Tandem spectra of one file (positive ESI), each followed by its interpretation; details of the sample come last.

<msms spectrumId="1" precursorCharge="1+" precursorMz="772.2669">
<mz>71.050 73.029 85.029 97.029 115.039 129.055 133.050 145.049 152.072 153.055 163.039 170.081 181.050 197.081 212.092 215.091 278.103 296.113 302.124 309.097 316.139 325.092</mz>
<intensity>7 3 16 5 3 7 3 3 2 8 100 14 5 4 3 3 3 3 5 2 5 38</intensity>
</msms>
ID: Peaks explained: 325.092 C15H17O8+, 163.039 C9H7O3+, 85.029 C4H5O2+. The ion is C34H46NO19+. Estimated probability 0.98. It comes off at 1.9 min.

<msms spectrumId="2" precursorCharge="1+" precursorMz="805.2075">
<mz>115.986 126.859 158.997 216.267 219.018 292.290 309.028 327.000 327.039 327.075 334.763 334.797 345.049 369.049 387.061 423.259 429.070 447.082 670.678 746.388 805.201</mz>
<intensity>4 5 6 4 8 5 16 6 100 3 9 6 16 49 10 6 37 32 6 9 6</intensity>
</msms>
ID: Unassigned. It comes off at 2.0 min.

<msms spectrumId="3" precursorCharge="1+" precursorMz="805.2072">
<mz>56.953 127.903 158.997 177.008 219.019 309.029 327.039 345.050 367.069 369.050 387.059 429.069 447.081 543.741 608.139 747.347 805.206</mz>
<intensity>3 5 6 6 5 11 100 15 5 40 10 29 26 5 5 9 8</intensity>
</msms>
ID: No annotation. It comes off at 2.0 min.

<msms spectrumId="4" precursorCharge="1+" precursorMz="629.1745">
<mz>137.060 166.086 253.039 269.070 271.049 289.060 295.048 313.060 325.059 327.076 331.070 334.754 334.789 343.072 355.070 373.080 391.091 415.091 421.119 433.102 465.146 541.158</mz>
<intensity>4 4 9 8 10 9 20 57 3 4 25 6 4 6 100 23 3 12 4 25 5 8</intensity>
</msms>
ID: Unknown. It comes off at 2.0 min.

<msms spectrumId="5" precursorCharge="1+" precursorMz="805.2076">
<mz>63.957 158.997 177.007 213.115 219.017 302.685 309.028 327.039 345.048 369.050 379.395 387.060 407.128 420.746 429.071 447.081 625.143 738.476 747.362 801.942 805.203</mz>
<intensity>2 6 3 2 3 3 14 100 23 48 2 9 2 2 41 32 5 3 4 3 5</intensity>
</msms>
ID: Unassigned. It comes off at 2.0 min.

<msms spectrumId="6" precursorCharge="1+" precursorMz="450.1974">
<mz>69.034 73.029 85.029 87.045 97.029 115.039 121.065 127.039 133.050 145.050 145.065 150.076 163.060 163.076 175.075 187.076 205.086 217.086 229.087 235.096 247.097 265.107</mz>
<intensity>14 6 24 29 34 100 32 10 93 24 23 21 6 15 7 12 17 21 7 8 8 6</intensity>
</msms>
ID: Main product ions: 133.050 C5H9O4+, 115.039 C5H7O3+, 97.029 C5H5O2+. The ion is C19H32NO11+. Estimated probability 1.00. It comes off at 2.0 min.

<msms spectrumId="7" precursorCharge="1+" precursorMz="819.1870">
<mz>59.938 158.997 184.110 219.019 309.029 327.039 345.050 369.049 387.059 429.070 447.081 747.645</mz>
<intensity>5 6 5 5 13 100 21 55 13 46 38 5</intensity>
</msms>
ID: No confident match or formula. It comes off at 2.1 min.

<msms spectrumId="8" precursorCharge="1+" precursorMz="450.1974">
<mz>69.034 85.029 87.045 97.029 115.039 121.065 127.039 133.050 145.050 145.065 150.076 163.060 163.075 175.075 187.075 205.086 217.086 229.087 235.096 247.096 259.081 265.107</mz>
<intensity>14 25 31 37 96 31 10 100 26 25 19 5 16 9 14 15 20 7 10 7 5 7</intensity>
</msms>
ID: Main product ions: 133.050 C5H9O4+, 115.039 C5H7O3+. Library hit: osmanthuside H; C19H28O11; [M+NH4]+; OCC1(O)COC(OCC2OC(OCCc3ccc(O)cc3)C(O)C(O)C2O)C1O. The spectrum does not separate it from Darendoside A (OCC1OC(OCCc2ccc(O)cc2)C(OC2OCC(O)(CO)C2O)C(O)C1O). It comes off at 2.1 min.

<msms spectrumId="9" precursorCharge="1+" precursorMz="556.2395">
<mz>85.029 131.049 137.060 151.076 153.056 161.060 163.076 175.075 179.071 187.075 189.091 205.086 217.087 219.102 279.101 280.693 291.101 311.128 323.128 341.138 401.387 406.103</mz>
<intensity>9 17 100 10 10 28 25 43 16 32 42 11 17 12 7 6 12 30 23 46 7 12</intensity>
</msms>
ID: Main product ions: 189.091 C12H13O2+, 175.075 C11H11O2+, 137.060 C8H9O2+. Level 3: C26H34O12 | [M+NH4]+ | COc1cc(C(O)C2COC(c3ccc(OC4OC(CO)C(O)C(O)C4O)c(OC)c3)C2CO)ccc1O or isomer Alternative with the same formula: olivil 4-O-glucopyranoside (COc1cc(CC2(O)COC(c3ccc(OC4OC(CO)C(O)C(O)C4O)c(OC)c3)C2CO)ccc1O). It comes off at 2.1 min.

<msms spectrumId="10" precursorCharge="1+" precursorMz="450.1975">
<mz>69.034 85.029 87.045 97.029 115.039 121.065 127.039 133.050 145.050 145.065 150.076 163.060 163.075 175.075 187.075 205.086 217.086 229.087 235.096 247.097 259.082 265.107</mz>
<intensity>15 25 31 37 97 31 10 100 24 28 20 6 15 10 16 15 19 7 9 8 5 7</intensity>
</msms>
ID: Level 2: osmanthuside H | C19H28O11 | [M+NH4]+ | OCC1(O)COC(OCC2OC(OCCc3ccc(O)cc3)C(O)C(O)C2O)C1O Alternative with the same formula: Darendoside A (OCC1OC(OCCc2ccc(O)cc2)C(OC2OCC(O)(CO)C2O)C(O)C1O). It comes off at 2.1 min.

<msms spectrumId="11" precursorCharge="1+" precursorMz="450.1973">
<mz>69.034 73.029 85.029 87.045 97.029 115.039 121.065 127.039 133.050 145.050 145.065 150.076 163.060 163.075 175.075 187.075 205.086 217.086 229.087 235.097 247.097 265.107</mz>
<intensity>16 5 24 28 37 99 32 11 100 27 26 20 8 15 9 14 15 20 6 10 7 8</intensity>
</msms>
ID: Main product ions: 145.050 C6H9O4+, 133.050 C5H9O4+, 121.065 C8H9O+, 115.039 C5H7O3+, 97.029 C5H5O2+, 87.045 C4H7O2+. The ion is C19H32NO11+. Estimated probability 1.00. It comes off at 2.1 min.

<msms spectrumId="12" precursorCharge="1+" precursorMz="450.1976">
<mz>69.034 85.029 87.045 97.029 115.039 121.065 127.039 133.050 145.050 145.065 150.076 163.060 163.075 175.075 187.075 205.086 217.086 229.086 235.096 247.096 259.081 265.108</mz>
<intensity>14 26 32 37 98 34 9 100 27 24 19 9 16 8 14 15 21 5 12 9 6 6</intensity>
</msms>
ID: Peaks explained: 145.050 C6H9O4+, 133.050 C5H9O4+, 121.065 C8H9O+, 115.039 C5H7O3+, 97.029 C5H5O2+, 87.045 C4H7O2+. [M+NH4]+ of C19H28O11: osmanthuside H, OCC1(O)COC(OCC2OC(OCCc3ccc(O)cc3)C(O)C(O)C2O)C1O, or an isomer much like it. Estimated probability 0.92. It comes off at 2.1 min.

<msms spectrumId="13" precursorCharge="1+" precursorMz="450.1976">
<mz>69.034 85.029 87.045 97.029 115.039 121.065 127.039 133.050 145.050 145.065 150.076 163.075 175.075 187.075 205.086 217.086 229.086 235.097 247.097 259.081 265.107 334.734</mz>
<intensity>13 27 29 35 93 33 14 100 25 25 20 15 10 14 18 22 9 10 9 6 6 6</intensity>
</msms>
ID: Assigned ions: 133.050 C5H9O4+, 121.065 C8H9O+, 115.039 C5H7O3+, 97.029 C5H5O2+, 87.045 C4H7O2+, 85.029 C4H5O2+. Putatively osmanthuside H (C19H28O11, [M+NH4]+): OCC1(O)COC(OCC2OC(OCCc3ccc(O)cc3)C(O)C(O)C2O)C1O The isomer Darendoside A (OCC1OC(OCCc2ccc(O)cc2)C(OC2OCC(O)(CO)C2O)C(O)C1O) fits about as well. It comes off at 2.1 min.

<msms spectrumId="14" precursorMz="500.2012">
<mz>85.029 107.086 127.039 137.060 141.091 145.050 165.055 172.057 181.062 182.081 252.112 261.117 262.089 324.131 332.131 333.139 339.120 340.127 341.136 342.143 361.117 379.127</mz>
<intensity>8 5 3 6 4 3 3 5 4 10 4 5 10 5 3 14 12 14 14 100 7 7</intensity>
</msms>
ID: Not annotated. It comes off at 2.3 min.

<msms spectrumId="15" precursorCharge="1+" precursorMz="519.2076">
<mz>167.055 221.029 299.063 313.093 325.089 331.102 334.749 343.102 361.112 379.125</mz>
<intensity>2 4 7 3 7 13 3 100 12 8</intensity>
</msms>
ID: No annotation. It comes off at 2.4 min.

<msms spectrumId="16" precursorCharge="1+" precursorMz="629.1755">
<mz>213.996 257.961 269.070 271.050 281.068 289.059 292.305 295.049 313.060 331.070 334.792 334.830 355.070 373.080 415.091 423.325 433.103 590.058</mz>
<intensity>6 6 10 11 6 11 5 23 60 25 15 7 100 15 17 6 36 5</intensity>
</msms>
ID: Unassigned. It comes off at 2.8 min.

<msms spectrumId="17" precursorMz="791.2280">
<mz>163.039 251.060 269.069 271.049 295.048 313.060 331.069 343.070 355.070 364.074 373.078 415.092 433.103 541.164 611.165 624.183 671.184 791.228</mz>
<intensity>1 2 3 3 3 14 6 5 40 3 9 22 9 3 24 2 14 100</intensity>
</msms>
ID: No annotation. It comes off at 2.8 min.

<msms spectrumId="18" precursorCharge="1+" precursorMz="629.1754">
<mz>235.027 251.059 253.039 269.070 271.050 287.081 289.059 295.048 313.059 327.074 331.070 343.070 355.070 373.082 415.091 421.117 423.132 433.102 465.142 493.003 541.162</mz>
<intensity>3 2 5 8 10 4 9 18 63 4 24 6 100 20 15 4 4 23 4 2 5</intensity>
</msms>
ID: Not annotated. It comes off at 2.8 min.

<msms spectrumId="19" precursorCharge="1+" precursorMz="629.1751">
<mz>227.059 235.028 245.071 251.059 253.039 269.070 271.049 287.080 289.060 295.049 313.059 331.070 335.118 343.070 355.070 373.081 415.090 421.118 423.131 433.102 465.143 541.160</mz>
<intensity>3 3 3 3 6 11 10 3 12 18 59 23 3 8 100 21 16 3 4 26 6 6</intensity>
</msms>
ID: Unknown. It comes off at 2.9 min.

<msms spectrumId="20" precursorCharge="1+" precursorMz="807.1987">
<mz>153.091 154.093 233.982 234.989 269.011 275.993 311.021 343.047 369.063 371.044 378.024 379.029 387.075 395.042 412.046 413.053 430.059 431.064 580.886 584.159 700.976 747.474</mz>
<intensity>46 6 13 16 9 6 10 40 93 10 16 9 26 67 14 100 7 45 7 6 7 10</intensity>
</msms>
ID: No confident match or formula. It comes off at 2.9 min.

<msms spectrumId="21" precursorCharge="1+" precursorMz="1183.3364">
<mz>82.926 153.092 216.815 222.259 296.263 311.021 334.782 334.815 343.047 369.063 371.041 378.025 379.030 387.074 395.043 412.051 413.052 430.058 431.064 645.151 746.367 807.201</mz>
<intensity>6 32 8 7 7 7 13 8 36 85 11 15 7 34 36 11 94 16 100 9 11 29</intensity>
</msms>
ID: No annotation. It comes off at 2.9 min.

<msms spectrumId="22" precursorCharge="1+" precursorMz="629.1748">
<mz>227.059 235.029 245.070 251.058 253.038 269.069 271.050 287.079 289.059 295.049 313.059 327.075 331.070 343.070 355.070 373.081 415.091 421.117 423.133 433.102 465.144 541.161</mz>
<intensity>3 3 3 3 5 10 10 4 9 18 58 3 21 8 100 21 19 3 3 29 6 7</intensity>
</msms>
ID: Unassigned. It comes off at 2.9 min.

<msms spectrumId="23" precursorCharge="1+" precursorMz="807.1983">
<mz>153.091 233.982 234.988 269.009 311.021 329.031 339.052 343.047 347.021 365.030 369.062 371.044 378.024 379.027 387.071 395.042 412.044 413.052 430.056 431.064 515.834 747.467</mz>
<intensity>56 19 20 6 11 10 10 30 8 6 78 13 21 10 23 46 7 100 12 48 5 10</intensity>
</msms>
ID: No annotation. It comes off at 2.9 min.

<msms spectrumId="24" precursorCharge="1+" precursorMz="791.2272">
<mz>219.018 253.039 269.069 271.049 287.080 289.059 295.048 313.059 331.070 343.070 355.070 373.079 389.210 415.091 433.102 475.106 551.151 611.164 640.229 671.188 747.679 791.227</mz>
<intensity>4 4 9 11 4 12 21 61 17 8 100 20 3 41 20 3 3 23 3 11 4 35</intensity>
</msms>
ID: No annotation. It comes off at 2.9 min.

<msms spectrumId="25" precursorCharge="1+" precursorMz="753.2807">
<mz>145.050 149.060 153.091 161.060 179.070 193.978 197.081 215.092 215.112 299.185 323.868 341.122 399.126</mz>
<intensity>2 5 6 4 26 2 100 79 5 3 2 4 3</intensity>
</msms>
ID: Assigned ions: 215.092 C10H15O5+, 197.081 C10H13O4+, 179.070 C10H11O3+, 161.060 C10H9O2+, 153.091 C9H13O2+, 149.060 C9H9O2+. The ion is C32H49O20+. Estimated probability 0.96. It comes off at 2.9 min.
Ranked candidates for C16H24O10 [2M+H]+: loganic acid, CC1C(O)CC2C(C(=O)O)=COC(OC3OC(CO)C(O)C(O)C3O)C21 (0.30); Adoxosidic acid, O=C(O)C1=COC(OC2OC(CO)C(O)C(O)C2O)C2C(CO)CCC12 (0.15); something else (0.55)

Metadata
Organism or sample type: Forsythia
Mass spectrometer: Orbitrap Fusion
Run details: setting: botanical garden, adult live plants; material: stem
Study: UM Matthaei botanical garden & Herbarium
Keywords: Plant peptides
